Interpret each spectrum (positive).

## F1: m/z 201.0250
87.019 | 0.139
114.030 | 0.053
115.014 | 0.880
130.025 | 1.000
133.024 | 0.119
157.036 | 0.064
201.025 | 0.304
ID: C5H5N4O5+; most likely C5H4N4O5 as [M+H]+. No structure assigned. Elutes at 2.0 min.
Peaks:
- 201.025: precursor
- 157.036: C4H5N4O3+ loss of CO2
- 133.024: C3H5N2O4+ loss of C2N2O
- 130.025: C3H4N3O3+ loss of C2HNO2
- 115.014: C3H3N2O3+ loss of C2H2N2O2
- 114.030: C3H4N3O2+ loss of C2HNO3
- 87.019: C2H3N2O2+

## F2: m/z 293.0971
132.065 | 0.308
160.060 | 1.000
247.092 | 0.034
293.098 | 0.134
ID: Neutral formula C10H16N2O8 ([M+H]+); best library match EDTA, SMILES O=C(O)CN(CCN(CC(=O)O)CC(=O)O)CC(=O)O. (Carboxylic acids and derivatives). Elutes at 2.0 min.
Peaks:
- 293.098: precursor
- 247.092: C9H15N2O6+ loss of CH2O2
- 160.060: C6H10NO4+ (piece *CCN(CC(=O)O)CC(=O)O)
- 132.065: C5H10NO3+

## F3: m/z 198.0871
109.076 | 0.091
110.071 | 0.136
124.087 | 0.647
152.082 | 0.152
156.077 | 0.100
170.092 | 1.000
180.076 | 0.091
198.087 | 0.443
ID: Ion formula C8H12N3O3+; adduct and structure open. Likely class: Carboxylic acids and derivatives. Elutes at 2.1 min.
Peaks:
- 198.087: precursor
- 180.076: C8H10N3O2+ loss of H2O
- 170.092: C7H12N3O2+ loss of CO
- 156.077: C6H10N3O2+ loss of C2H2O
- 152.082: C7H10N3O+ loss of CH2O2
- 124.087: C6H10N3+ loss of C2H2O3
- 110.071: C5H8N3+ loss of C3H4O3
- 109.076: C6H9N2+ loss of C2H3NO3

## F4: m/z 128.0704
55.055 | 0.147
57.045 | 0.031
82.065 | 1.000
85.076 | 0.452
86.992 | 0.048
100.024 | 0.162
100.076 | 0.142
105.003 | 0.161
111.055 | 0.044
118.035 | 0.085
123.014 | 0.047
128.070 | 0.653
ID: Ion formula C6H10NO2+; adduct and structure open. Likely class: Carboxylic acids and derivatives. Elutes at 2.2 min.
Peaks:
- 128.070: precursor
- 100.076: C5H10NO+ loss of CO
- 82.065: C5H8N+ loss of CH2O2
- 55.055: C4H7+ loss of C2H3NO2

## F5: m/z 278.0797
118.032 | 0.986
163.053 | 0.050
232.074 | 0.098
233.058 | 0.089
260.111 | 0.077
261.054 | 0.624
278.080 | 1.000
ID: C9H16N3O5S+; most likely C9H15N3O5S as [M+H]+. No structure assigned. Likely class: Carboxylic acids and derivatives. Elutes at 2.2 min.
Peaks:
- 278.080: precursor
- 261.054: C9H13N2O5S+ loss of NH3
- 233.058: C8H13N2O4S+ loss of CH3NO
- 232.074: C8H14N3O3S+ loss of CH2O2
- 163.053: C5H11N2O2S+
- 118.032: C4H8NOS+
Ranked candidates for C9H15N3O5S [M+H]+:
- NC(=O)CC(NC(=O)C1C[S+]([O-])CCN1)C(=O)O (in silico) (0.11)
- not listed (0.89)

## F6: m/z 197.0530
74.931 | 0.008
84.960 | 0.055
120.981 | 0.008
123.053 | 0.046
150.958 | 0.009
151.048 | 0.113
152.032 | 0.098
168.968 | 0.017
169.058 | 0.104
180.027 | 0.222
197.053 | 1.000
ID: C6H10N2NaO4+; most likely C6H10N2O4 as [M+Na]+. No structure assigned. Likely class: Carboxylic acids and derivatives. Elutes at 2.2 min.
Peaks:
- 197.053: precursor
- 180.027: C6H7NNaO4+ loss of NH3
- 169.058: C5H10N2NaO3+ loss of CO
- 152.032: C5H7NNaO3+ loss of CH3NO
- 151.048: C5H8N2NaO2+ loss of CH2O2
- 123.053: C4H8N2NaO+ loss of C2H2O3
Ranked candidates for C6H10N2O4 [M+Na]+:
- 5-amino-2-formamido-5-oxopentanoic acid, NC(=O)CCC(NC=O)C(=O)O (in silico) (0.20)
- 4,4-diformamidobutanoic acid, O=CNC(CCC(=O)O)NC=O (0.04)
- not listed (0.76)

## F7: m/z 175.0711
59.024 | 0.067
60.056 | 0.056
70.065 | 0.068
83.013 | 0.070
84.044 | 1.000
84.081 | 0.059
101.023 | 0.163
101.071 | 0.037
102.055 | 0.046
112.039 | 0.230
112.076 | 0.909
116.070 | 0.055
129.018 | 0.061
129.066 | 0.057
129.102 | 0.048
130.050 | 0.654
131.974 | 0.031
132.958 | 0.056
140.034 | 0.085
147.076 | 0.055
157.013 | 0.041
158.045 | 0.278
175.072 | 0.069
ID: Ion formula C6H11N2O4+; adduct and structure open. Likely class: Carboxylic acids and derivatives. Elutes at 2.2 min.
Peaks:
- 175.072: precursor
- 158.045: C6H8NO4+ loss of NH3
- 147.076: C5H11N2O3+ loss of CO
- 140.034: C6H6NO3+ loss of H2O + NH3
- 130.050: C5H8NO3+ loss of CH3NO
- 129.066: C5H9N2O2+ loss of CH2O2
- 129.018: C5H5O4+ loss of CH6N2
- 116.070: C5H10NO2+ loss of CHNO2
- 112.039: C5H6NO2+ loss of CH5NO2
- 102.055: C4H8NO2+ loss of C2H3NO2
- 101.023: C4H5O3+ loss of C2H6N2O
- 84.081: C5H10N+ loss of CHNO4
- 84.044: C4H6NO+ loss of C2H5NO3
- 83.013: C4H3O2+ loss of C2H8N2O2
- 70.065: C4H8N+
Ranked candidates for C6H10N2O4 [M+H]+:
- 2-amino-5-formamido-5-oxopentanoic acid, NC(CCC(=O)NC=O)C(=O)O (0.04)
- Formylisoglutamine, NC(=O)C(CCC(=O)O)NC=O (0.04)
- 5-amino-2-formamido-5-oxopentanoic acid, NC(=O)CCC(NC=O)C(=O)O (in silico) (0.04)
- not listed (0.88)

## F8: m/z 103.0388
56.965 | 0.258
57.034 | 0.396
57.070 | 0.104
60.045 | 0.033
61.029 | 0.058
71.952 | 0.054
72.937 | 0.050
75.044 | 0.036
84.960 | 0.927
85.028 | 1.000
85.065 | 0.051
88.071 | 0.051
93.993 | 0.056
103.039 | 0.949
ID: C4H7O3+; most likely C4H6O3 as [M+H]+. No structure assigned. Elutes at 2.2 min.
Peaks:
- 103.039: precursor
- 85.028: C4H5O2+ loss of H2O
- 61.029: C2H5O2+ loss of C2H2O
- 57.034: C3H5O+ loss of CH2O2
Ranked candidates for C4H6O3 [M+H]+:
- Acetoacetic acid, CC(=O)CC(=O)O (0.09)
- O=C1CC(O)CO1 (0.06)
- 3,4-dihydroxybut-3-en-2-one, CC(=O)C(O)=CO (0.05)
- not listed (0.80)

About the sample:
Source: Homo sapiens
Preparation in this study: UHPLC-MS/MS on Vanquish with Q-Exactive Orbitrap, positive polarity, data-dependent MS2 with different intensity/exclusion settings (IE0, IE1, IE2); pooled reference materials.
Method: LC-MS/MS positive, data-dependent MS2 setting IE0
Material: plasma
Title: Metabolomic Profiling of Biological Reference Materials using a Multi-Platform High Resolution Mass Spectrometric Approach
